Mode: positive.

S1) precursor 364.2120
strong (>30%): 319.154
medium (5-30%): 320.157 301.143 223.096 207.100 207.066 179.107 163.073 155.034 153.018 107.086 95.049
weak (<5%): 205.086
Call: Ion formula C20H30NO5+; adduct and structure open. Observed at 3.6 min.
Annotated peaks: 319.154 C18H23O5+ loss of C2H7N; 301.143 C18H21O4+ loss of C2H9NO; 223.096 C12H15O4+ loss of C8H15NO; 207.066 C11H11O4+ loss of C9H19NO; 205.086 C12H13O3+ loss of C8H17NO2; 179.107 C11H15O2+ loss of C9H15NO3; 155.034 C7H7O4+; 153.018 C7H5O4+; 107.086 C8H11+; 95.049 C6H7O+

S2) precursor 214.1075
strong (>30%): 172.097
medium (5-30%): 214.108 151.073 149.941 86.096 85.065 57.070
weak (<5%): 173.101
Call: Ion formula C10H16NO4+; adduct and structure open. Observed at 2.4 min.
Annotated peaks: 214.108 C10H16NO4+ precursor; 172.097 C8H14NO3+ loss of C2H2O; 86.096 C5H12N+ loss of C5H4O4; 85.065 C5H9O+ loss of C5H7NO3; 57.070 C4H9+ loss of C6H7NO4

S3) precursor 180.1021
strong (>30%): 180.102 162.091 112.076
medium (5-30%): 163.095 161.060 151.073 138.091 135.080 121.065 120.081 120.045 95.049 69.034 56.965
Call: Ion formula C10H14NO2+; adduct and structure open. Observed at 2.6 min.
Annotated peaks: 180.102 C10H14NO2+ precursor; 162.091 C10H12NO+ loss of H2O; 138.091 C8H12NO+ loss of C2H2O; 135.080 C9H11O+ loss of CH3NO; 121.065 C8H9O+ loss of C2H5NO; 120.081 C8H10N+ loss of C2H4O2; 120.045 C7H6NO+ loss of C3H8O; 112.076 C6H10NO+ loss of C4H4O; 95.049 C6H7O+ loss of C4H7NO; 69.034 C4H5O+ loss of C6H9NO

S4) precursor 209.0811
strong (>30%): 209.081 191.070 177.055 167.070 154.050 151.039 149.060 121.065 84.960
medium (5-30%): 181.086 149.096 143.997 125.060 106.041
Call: Ion formula C11H13O4+; adduct and structure open. Observed at 3.6 min.
Annotated peaks: 209.081 C11H13O4+ precursor; 191.070 C11H11O3+ loss of H2O; 181.086 C10H13O3+ loss of CO; 177.055 C10H9O3+ loss of CH4O; 167.070 C9H11O3+ loss of C2H2O; 151.039 C8H7O3+ loss of C3H6O; 149.060 C9H9O2+ loss of C2H4O2; 125.060 C7H9O2+ loss of C4H4O2; 121.065 C8H9O+ loss of C3H4O3; 106.041 C7H6O+•

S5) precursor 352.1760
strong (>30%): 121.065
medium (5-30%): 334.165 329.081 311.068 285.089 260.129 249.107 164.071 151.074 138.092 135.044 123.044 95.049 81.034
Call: C18H26NO6+; most likely C18H25NO6 as [M+H]+. No structure assigned. Class: Phenols. Observed at 2.5 min.
Annotated peaks: 334.165 C18H24NO5+ loss of H2O; 260.129 C15H18NO3+ loss of C3H8O3; 164.071 C9H10NO2+ loss of C9H16O4; 138.092 C8H12NO+; 135.044 C8H7O2+; 123.044 C7H7O2+; 121.065 C8H9O+; 95.049 C6H7O+; 81.034 C5H5O+
Ranked candidates for C18H25NO6 [M+H]+: CC(O)C(O)C(O)C(O)C=CC=CC(=O)NCCc1ccc(O)cc1 (in silico): 0.21; other: 0.79

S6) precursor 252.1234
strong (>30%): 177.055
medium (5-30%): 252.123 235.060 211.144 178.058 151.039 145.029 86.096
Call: Ion formula C13H18NO4+; adduct and structure open. Class: Cinnamic acids and derivatives. Observed at 2.9 min.
Annotated peaks: 252.123 C13H18NO4+ precursor; 177.055 C10H9O3+ loss of C3H9NO; 151.039 C8H7O3+ loss of C5H11NO; 86.096 C5H12N+ loss of C8H6O4

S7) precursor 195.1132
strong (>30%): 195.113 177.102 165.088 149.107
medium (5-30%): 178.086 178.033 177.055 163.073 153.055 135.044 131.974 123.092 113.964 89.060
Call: Ion formula C10H15N2O2+; adduct and structure open. Observed at 2.6 min.
Annotated peaks: 195.113 C10H15N2O2+ precursor; 178.086 C10H12NO2+ loss of NH3; 177.102 C10H13N2O+ loss of H2O; 149.107 C9H13N2+ loss of CH2O2; 135.044 C8H7O2+ loss of C2H8N2; 123.092 C7H11N2+ loss of C3H4O2
Ranked candidates for C10H14N2O2 [M+H]+: 3-ethyl-4-(1H-imidazol-5-ylmethyl)oxolan-2-one, CCC1C(=O)OCC1Cc1cnc[nH]1: 0.11; Laccarin, CC(O)=C1C(O)=NC2C1=NCCC2C: 0.07; 3-(4,5,6,7-tetrahydro-1H-benzimidazol-2-yl)propanoic acid, O=C(O)CCc1nc2c([nH]1)CCCC2: 0.04; other: 0.78

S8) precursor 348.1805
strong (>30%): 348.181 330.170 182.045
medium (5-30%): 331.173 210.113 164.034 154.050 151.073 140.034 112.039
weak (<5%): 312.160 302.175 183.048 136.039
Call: C19H26NO5+; most likely C19H25NO5 as [M+H]+. No structure assigned. Observed at 3.6 min.
Annotated peaks: 348.181 C19H26NO5+ precursor; 330.170 C19H24NO4+ loss of H2O; 312.160 C19H22NO3+ loss of 2 H2O; 302.175 C18H24NO3+ loss of CH2O2; 210.113 C11H16NO3+ loss of C8H10O2; 182.045 C8H8NO4+ loss of C11H18O; 164.034 C8H6NO3+ loss of C11H20O2; 154.050 C7H8NO3+ loss of C12H18O2; 140.034 C6H6NO3+; 136.039 C7H6NO2+; 112.039 C5H6NO2+

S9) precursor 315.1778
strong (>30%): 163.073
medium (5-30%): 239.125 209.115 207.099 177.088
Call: Ion formula C12H23N6O4+; adduct and structure open. This ion alone may not settle the call. Observed at 3.8 min.
Annotated peaks: 239.125 C9H15N6O2+ loss of C3H8O2; 209.115 C8H13N6O+ loss of C4H10O3; 163.073 C6H7N6+ loss of C6H16O4

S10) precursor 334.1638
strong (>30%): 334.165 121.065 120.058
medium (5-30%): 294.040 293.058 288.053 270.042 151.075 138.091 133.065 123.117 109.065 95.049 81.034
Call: C18H24NO5+; most likely C18H23NO5 as [M+H]+. No structure assigned. Observed at 3.0 min.
Annotated peaks: 334.165 C18H24NO5+ precursor; 151.075 C9H11O2+ loss of C9H13NO3; 138.091 C8H12NO+ loss of C10H12O4; 133.065 C9H9O+; 123.117 C9H15+; 121.065 C8H9O+; 120.058 C8H8O+•; 109.065 C7H9O+; 95.049 C6H7O+; 81.034 C5H5O+

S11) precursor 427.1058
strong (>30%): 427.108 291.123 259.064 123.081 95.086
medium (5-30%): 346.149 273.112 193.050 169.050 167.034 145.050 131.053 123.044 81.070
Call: C19H23O9S+; most likely C19H22O9S as [M+H]+. No structure assigned. Class: Macrolides and analogues. Observed at 3.1 min.
Annotated peaks: 427.108 C19H23O9S+ precursor; 291.123 C16H19O5+ loss of C3H4O4S; 273.112 C16H17O4+ loss of C3H6O5S; 259.064 C11H15O5S+ loss of C8H8O4; 193.050 C10H9O4+; 169.050 C8H9O4+; 167.034 C8H7O4+; 145.050 C6H9O4+; 131.053 C6H11OS+; 123.081 C8H11O+; 123.044 C7H7O2+; 95.086 C7H11+; 81.070 C6H9+
Ranked candidates for C19H22O9S [M+H]+: CC1CCCC(S(=O)CC(=O)C(=O)O)CC(=O)c2c(O)cc(O)cc2CC(=O)O1 (in silico): 0.07; Cyclosulfoxicurvularin, CC1CCCC2C(C(=O)c3c(O)cc(O)cc3CC(=O)O1)C(O)(C(=O)O)C[S+]2[O-]: 0.05; other: 0.88

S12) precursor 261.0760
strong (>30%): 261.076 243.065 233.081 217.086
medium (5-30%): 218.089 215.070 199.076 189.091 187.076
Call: Ion formula C14H13O5+; adduct and structure open. Observed at 3.5 min.
Annotated peaks: 261.076 C14H13O5+ precursor; 243.065 C14H11O4+ loss of H2O; 233.081 C13H13O4+ loss of CO; 217.086 C13H13O3+ loss of CO2; 215.070 C13H11O3+ loss of CH2O2; 199.076 C13H11O2+ loss of CH2O3; 189.091 C12H13O2+ loss of C2O3; 187.076 C12H11O2+ loss of C2H2O3

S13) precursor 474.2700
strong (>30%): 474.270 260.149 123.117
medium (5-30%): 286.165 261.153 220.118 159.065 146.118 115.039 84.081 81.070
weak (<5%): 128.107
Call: C23H40NO9+; most likely C23H39NO9 as [M+H]+. No structure assigned. Class: Carboxylic acids and derivatives. Observed at 3.7 min.
Annotated peaks: 474.270 C23H40NO9+ precursor; 286.165 C14H24NO5+ loss of C9H16O4; 260.149 C12H22NO5+; 220.118 C9H18NO5+; 159.065 C7H11O4+; 146.118 C7H16NO2+; 128.107 C7H14NO+; 123.117 C9H15+; 115.039 C5H7O3+; 84.081 C5H10N+; 81.070 C6H9+
Ranked candidates for C23H39NO9 [M+H]+: COC(=O)CCC(=O)OCCOCCN1C(C)(C)CC(OC(=O)CCC(=O)OC)CC1(C)C (in silico): 0.22; other: 0.78

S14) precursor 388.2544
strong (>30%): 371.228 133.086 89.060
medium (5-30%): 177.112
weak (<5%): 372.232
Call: C16H34O9, seen as [M+NH4]+; assigned to Octaethylene glycol, OCCOCCOCCOCCOCCOCCOCCOCCO. Class: Organooxygen compounds. Observed at 2.7 min.
Annotated peaks: 371.228 C16H35O9+ loss of NH3; 177.112 C8H17O4+ from *CCOCCOCCOCCO; 133.086 C6H13O3+ from *CCOCCOCCO; 89.060 C4H9O2+ from *CCOCCO
Ranked candidates for C16H34O9 [M+NH4]+: Octaethylene glycol, OCCOCCOCCOCCOCCOCCOCCOCCO: 0.91; other: 0.09

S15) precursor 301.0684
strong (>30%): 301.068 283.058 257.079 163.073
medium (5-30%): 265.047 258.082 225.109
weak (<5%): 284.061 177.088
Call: C14H14NaO6+; most likely C14H14O6 as [M+Na]+. No structure assigned. Observed at 3.5 min.
Annotated peaks: 301.068 C14H14NaO6+ precursor; 283.058 C14H12NaO5+ loss of H2O; 257.079 C13H14NaO4+ loss of CO2
Ranked candidates for C14H14O6 [M+Na]+: Alternarienonic acid, COc1cc(O)c(C(=O)O)c(C2=C(C)CC(O)C2=O)c1: 0.12; COc1cc(O)c2c(c1)C(C(=O)O)=C(C)CC(O)C2=O: 0.03; other: 0.85

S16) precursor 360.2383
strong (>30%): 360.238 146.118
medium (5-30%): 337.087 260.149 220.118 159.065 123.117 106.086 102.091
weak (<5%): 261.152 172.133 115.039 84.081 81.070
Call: C18H34NO6+; most likely C18H33NO6 as [M+H]+. No structure assigned. Class: Fatty Acyls. Observed at 2.6 min.
Annotated peaks: 360.238 C18H34NO6+ precursor; 260.149 C12H22NO5+ loss of C6H12O; 220.118 C9H18NO5+ loss of C9H16O; 172.133 C9H18NO2+ loss of C9H16O4; 159.065 C7H11O4+; 146.118 C7H16NO2+; 123.117 C9H15+; 115.039 C5H7O3+; 106.086 C4H12NO2+; 102.091 C5H12NO+; 84.081 C5H10N+; 81.070 C6H9+
Ranked candidates for C18H33NO6 [M+H]+: COC(=O)CCC(=O)OCCOCCN1C(C)(C)CC(O)CC1(C)C (in silico): 0.13; COC(=O)CCC(=O)OC1CC(C)(C)N(OCC(C)(C)O)C(C)(C)C1: 0.07; other: 0.80

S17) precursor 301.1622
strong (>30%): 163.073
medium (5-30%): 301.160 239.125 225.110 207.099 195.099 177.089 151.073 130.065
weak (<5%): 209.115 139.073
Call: C11H21N6O4+; most likely C11H20N6O4 as [M+H]+. No structure assigned. Observed at 3.8 min.
Annotated peaks: 301.160 C11H21N6O4+ precursor; 239.125 C9H15N6O2+ loss of C2H6O2; 225.110 C8H13N6O2+ loss of C3H8O2; 209.115 C8H13N6O+ loss of C3H8O3; 207.099 C8H11N6O+ loss of C3H10O3; 195.099 C7H11N6O+ loss of C4H10O3; 163.073 C6H7N6+ loss of C5H14O4
Ranked candidates: COCNc1nc(N(CO)COC)nc(N(CO)COC)n1 as [M+H-H2O]+: 0.18; COCNc1nc(NC(C)=O)nc(N(COC)COC)n1 as [M+H]+: 0.07; COCN(CO)c1nc(NCO)nc(N(COC)COC)n1 as [M+H-H2O]+: 0.06; COCNc1nc(N(C)COC)nc(N(C=O)COC)n1 as [M+H]+: 0.04; other: 0.65

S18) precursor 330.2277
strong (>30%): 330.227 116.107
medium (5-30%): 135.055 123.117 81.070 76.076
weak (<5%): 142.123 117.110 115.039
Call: C17H32NO5+; most likely C17H31NO5 as [M+H]+. No structure assigned. Class: Fatty Acyls. Observed at 2.6 min.
Annotated peaks: 330.227 C17H32NO5+ precursor; 142.123 C8H16NO+ loss of C9H16O4; 123.117 C9H15+; 116.107 C6H14NO+; 115.039 C5H7O3+; 81.070 C6H9+; 76.076 C3H10NO+
Ranked candidates for C17H31NO5 [M+H]+: COCCN1C(C)(C)CC(OC(=O)CCCC(=O)O)CC1(C)C (in silico): 0.09; COCCN1C(C)(C)CC(OC(=O)CCC(=O)OC)CC1(C)C (in silico): 0.06; other: 0.85

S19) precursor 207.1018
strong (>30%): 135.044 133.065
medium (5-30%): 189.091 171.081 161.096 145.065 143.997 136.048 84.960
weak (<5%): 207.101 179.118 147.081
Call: Ion formula C12H15O3+; adduct and structure open. Observed at 2.4 min.
Annotated peaks: 207.101 C12H15O3+ precursor; 189.091 C12H13O2+ loss of H2O; 171.081 C12H11O+ loss of 2 H2O; 161.096 C11H13O+ loss of CH2O2; 147.081 C10H11O+ loss of C2H4O2; 145.065 C10H9O+ loss of C2H6O2; 135.044 C8H7O2+ loss of C4H8O; 133.065 C9H9O+ loss of C3H6O2

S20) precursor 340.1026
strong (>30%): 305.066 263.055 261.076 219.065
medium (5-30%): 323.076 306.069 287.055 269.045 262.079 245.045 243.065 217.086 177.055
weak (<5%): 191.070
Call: Ion formula C15H18NO8+; adduct and structure open. Observed at 3.5 min.
Annotated peaks: 323.076 C15H15O8+ loss of NH3; 305.066 C15H13O7+ loss of H2O + NH3; 287.055 C15H11O6+ loss of 2 H2O + NH3; 269.045 C15H9O5+ loss of H9NO3; 263.055 C13H11O6+ loss of C2H7NO2; 261.076 C14H13O5+ loss of CH5NO3; 245.045 C13H9O5+ loss of C2H9NO3; 243.065 C14H11O4+ loss of CH7NO4; 219.065 C12H11O4+ loss of C3H7NO4; 217.086 C13H13O3+ loss of C2H5NO5; 191.070 C11H11O3+ loss of C4H7NO5; 177.055 C10H9O3+ loss of C5H9NO5

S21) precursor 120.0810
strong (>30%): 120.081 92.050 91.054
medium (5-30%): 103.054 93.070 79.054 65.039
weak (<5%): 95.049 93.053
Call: Ion formula C8H10N+; adduct and structure open. Observed at 2.9 min.
Annotated peaks: 120.081 C8H10N+ precursor; 103.054 C8H7+ loss of NH3; 93.070 C7H9+ loss of HCN; 92.050 C6H6N+ loss of C2H4; 91.054 C7H7+ loss of CH3N; 79.054 C6H7+ loss of C2H3N; 65.039 C5H5+ loss of C3H5N

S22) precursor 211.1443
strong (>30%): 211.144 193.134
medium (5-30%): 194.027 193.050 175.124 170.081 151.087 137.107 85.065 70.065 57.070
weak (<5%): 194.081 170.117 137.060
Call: Ion formula C11H19N2O2+; adduct and structure open. Observed at 2.5 min.
Annotated peaks: 211.144 C11H19N2O2+ precursor; 193.134 C11H17N2O+ loss of H2O; 175.124 C11H15N2+ loss of 2 H2O; 170.117 C9H16NO2+ loss of C2H3N; 151.087 C8H11N2O+ loss of C3H8O; 137.107 C8H13N2+ loss of C3H6O2; 137.060 C8H9O2+ loss of C3H10N2; 85.065 C5H9O+ loss of C6H10N2O; 70.065 C4H8N+ loss of C7H11NO2; 57.070 C4H9+ loss of C7H10N2O2

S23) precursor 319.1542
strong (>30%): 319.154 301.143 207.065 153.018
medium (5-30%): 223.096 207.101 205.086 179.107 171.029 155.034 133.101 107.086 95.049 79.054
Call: Ion formula C18H23O5+; adduct and structure open. Observed at 3.6 min.
Annotated peaks: 319.154 C18H23O5+ precursor; 301.143 C18H21O4+ loss of H2O; 223.096 C12H15O4+ loss of C6H8O; 207.101 C12H15O3+ loss of C6H8O2; 207.065 C11H11O4+ loss of C7H12O; 205.086 C12H13O3+ loss of C6H10O2; 179.107 C11H15O2+ loss of C7H8O3; 171.029 C7H7O5+ loss of C11H16; 155.034 C7H7O4+ loss of C11H16O; 153.018 C7H5O4+ loss of C11H18O; 133.101 C10H13+ loss of C8H10O5; 107.086 C8H11+; 95.049 C6H7O+; 79.054 C6H7+

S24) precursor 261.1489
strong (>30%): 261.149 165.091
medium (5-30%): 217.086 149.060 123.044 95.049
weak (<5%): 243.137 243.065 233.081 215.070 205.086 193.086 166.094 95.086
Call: Ion formula C16H21O3+; adduct and structure open. Observed at 3.7 min.
Annotated peaks: 261.149 C16H21O3+ precursor; 243.137 C16H19O2+ loss of H2O; 217.086 C13H13O3+ loss of C3H8; 205.086 C12H13O3+ loss of C4H8; 193.086 C11H13O3+ loss of C5H8; 165.091 C10H13O2+ loss of C6H8O; 149.060 C9H9O2+ loss of C7H12O; 123.044 C7H7O2+ loss of C9H14O; 95.086 C7H11+ loss of C9H10O3; 95.049 C6H7O+ loss of C10H14O2

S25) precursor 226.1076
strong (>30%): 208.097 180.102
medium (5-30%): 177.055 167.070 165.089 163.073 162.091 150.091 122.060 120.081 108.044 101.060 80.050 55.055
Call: C11H16NO4+; most likely C11H15NO4 as [M+H]+. No structure assigned. Observed at 2.7 min.
Annotated peaks: 208.097 C11H14NO3+ loss of H2O; 180.102 C10H14NO2+ loss of CH2O2; 177.055 C10H9O3+ loss of CH7NO; 167.070 C9H11O3+ loss of C2H5NO; 162.091 C10H12NO+ loss of CH2O2 + H2O; 150.091 C9H12NO+ loss of C2H4O3; 122.060 C7H8NO+ loss of C4H8O3; 120.081 C8H10N+ loss of C3H6O4; 108.044 C6H6NO+ loss of C5H10O3; 101.060 C5H9O2+ loss of C6H7NO2; 80.050 C5H6N+ loss of C6H10O4; 55.055 C4H7+ loss of C7H9NO4
Ranked candidates for C11H15NO4 [M+H]+: 5-[2-formyl-5-(hydroxymethyl)pyrrol-1-yl]pentanoic acid, O=Cc1ccc(CO)n1CCCCC(=O)O (in silico): 0.11; other: 0.89

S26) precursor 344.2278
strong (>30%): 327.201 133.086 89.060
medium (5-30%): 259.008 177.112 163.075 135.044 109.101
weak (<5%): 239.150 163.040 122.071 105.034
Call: C14H30O8, seen as [M+NH4]+; assigned to heptaethylene glycol, OCCOCCOCCOCCOCCOCCOCCO. Class: Organooxygen compounds. Observed at 2.4 min.
Annotated peaks: 327.201 C14H31O8+ loss of NH3; 239.150 C10H23O6+ from *OCCOCCOCCOCCOCCO; 177.112 C8H17O4+ from *CCOCCOCCOCCO; 163.075 C10H11O2+ loss of C4H23NO6; 135.044 C8H7O2+; 133.086 C6H13O3+ from *CCOCCOCCO; 109.101 C8H13+; 105.034 C7H5O+; 89.060 C4H9O2+ from *CCOCCO
Ranked candidates for C14H30O8 [M+NH4]+: heptaethylene glycol, OCCOCCOCCOCCOCCOCCOCCO: 0.93; other: 0.07

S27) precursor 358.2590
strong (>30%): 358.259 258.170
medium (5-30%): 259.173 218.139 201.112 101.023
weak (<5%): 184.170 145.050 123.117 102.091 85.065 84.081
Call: C19H36NO5+; most likely C19H35NO5 as [M+H]+. No structure assigned. Observed at 3.7 min.
Annotated peaks: 358.259 C19H36NO5+ precursor; 258.170 C13H24NO4+ loss of C6H12O; 218.139 C10H20NO4+ loss of C9H16O; 201.112 C10H17O4+ loss of C9H19NO; 184.170 C11H22NO+ loss of C8H14O4; 145.050 C6H9O4+; 123.117 C9H15+; 102.091 C5H12NO+; 101.023 C4H5O3+; 85.065 C5H9O+; 84.081 C5H10N+
Ranked candidates for C19H35NO5 [M+H]+: CCCCOC(=O)CCC(=O)OCCN1C(C)(C)CC(O)CC1(C)C (in silico): 0.20; CC(C)COC(=O)CCC(=O)OCCN1C(C)(C)CC(O)CC1(C)C (in silico): 0.03; other: 0.77

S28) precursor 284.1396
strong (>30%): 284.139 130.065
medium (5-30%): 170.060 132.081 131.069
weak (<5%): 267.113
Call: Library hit: cyclo(L-Trp-L-Pro); C16H17N3O2; [M+H]+; O=C1NC(Cc2c[nH]c3ccccc23)C(=O)N2CCCC12. Compound class: Organic acids and derivatives > Carboxylic acids and derivatives. Observed at 3.2 min.
Annotated peaks: 284.139 C16H18N3O2+ precursor; 170.060 C11H8NO+ loss of C5H10N2O; 132.081 C9H10N+ from *Cc1c[nH]c2ccccc12; 130.065 C9H8N+ indolylmethyl (quinolinium)

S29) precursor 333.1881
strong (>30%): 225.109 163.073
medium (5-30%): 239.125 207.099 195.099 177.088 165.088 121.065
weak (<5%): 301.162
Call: C12H25N6O5+; most likely C12H24N6O5 as [M+H]+. No structure assigned. Observed at 3.3 min.
Annotated peaks: 301.162 C11H21N6O4+ loss of CH4O; 239.125 C9H15N6O2+ loss of C3H10O3; 177.088 C7H9N6+ loss of C5H16O5; 165.088 C6H9N6+ loss of C6H16O5; 163.073 C6H7N6+ loss of C6H18O5; 121.065 C8H9O+
Ranked candidates for C12H24N6O5 [M+H]+: COCN(COC)c1nc(NCO)nc(N(COC)COC)n1: 0.47; COCNc1nc(N(CO)COC)nc(N(COC)COC)n1: 0.30; other: 0.23

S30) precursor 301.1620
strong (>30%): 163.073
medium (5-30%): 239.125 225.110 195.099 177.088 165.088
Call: C11H21N6O4+; most likely C11H20N6O4 as [M+H]+. No structure assigned. Observed at 3.3 min.
Annotated peaks: 239.125 C9H15N6O2+ loss of C2H6O2; 225.110 C8H13N6O2+ loss of C3H8O2; 195.099 C7H11N6O+ loss of C4H10O3; 165.088 C6H9N6+ loss of C5H12O4; 163.073 C6H7N6+ loss of C5H14O4
Ranked candidates: COCNc1nc(N(CO)COC)nc(N(CO)COC)n1 as [M+H-H2O]+: 0.18; COCNc1nc(NC(C)=O)nc(N(COC)COC)n1 as [M+H]+: 0.07; COCN(CO)c1nc(NCO)nc(N(COC)COC)n1 as [M+H-H2O]+: 0.06; COCNc1nc(N(C)COC)nc(N(C=O)COC)n1 as [M+H]+: 0.04; other: 0.65

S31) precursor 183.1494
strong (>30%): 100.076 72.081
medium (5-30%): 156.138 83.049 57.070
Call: Ion formula C10H19N2O+; adduct and structure open. Observed at 3.5 min.
Annotated peaks: 156.138 C9H18NO+ loss of HCN; 100.076 C5H10NO+ loss of C5H9N; 83.049 C5H7O+ loss of C5H12N2; 72.081 C4H10N+ loss of C6H9NO; 57.070 C4H9+ loss of C6H10N2O

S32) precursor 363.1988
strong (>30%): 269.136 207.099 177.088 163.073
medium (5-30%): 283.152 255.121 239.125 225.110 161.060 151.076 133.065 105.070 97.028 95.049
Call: C13H27N6O6+; most likely C13H26N6O6 as [M+H]+. No structure assigned. Class: Organonitrogen compounds. Observed at 3.4 min.
Annotated peaks: 283.152 C11H19N6O3+ loss of C2H8O3; 269.136 C10H17N6O3+ loss of C3H10O3; 255.121 C11H17N3O4+•; 177.088 C7H9N6+ loss of C6H18O6; 163.073 C6H7N6+; 151.076 C9H11O2+; 133.065 C9H9O+; 105.070 C8H9+; 97.028 C5H5O2+; 95.049 C6H7O+
Ranked candidates for C13H26N6O6 [M+H]+: COCN(CO)c1nc(N(CO)COC)nc(N(COC)COC)n1: 0.46; COCN(COC)c1nc(N(CO)CO)nc(N(COC)COC)n1: 0.23; other: 0.31

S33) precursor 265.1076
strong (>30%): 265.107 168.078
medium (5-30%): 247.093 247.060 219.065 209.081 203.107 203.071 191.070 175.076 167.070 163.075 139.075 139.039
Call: Ion formula C14H17O5+; adduct and structure open. Observed at 3.7 min.
Annotated peaks: 265.107 C14H17O5+ precursor; 219.065 C12H11O4+ loss of C2H6O; 209.081 C11H13O4+ loss of C3H4O; 203.107 C13H15O2+ loss of CH2O3; 203.071 C12H11O3+ loss of C2H6O2; 191.070 C11H11O3+ loss of C3H6O2; 175.076 C11H11O2+ loss of C3H6O3; 168.078 C9H12O3+•; 167.070 C9H11O3+ loss of C5H6O2; 163.075 C10H11O2+ loss of C4H6O3; 139.075 C8H11O2+ loss of C6H6O3; 139.039 C7H7O3+ loss of C7H10O2

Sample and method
MS platform: Q Exactive
This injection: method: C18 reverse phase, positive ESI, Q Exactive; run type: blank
Data set: Chemical and Genetic Fungal Diversity
